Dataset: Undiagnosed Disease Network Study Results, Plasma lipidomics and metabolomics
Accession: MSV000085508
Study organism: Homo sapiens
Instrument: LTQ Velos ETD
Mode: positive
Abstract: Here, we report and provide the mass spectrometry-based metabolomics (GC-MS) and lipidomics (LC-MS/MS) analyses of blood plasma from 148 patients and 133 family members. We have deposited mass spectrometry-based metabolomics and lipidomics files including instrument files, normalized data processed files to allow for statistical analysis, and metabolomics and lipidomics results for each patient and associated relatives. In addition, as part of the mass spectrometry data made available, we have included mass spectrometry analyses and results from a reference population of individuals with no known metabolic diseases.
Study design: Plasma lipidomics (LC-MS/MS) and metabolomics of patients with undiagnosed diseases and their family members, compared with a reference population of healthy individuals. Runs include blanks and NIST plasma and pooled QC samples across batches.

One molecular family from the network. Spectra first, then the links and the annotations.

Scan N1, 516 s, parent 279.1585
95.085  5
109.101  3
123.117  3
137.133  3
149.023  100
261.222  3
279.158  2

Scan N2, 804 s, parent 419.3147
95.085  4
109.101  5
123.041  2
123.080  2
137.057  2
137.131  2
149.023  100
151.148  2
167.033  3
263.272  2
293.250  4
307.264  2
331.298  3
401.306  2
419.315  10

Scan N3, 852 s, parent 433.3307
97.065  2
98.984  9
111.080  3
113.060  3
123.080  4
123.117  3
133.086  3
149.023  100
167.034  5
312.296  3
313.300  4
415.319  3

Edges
N2 vs N1: delta m/z 140.156, +C10H20
N3 vs N2: delta m/z 14.016, +CH2

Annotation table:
N1: [M+H]+, C16H22O4, C(=O)(OCCCC)c1ccccc1C(=O)OCCCC, Dibutyl phthalate [level 2] No standard was run, so an isomer is possible.
N2: Ion formula C26H43O4+; adduct and structure open.
N3: Best ion formula, uncertain: C27H45O4+.
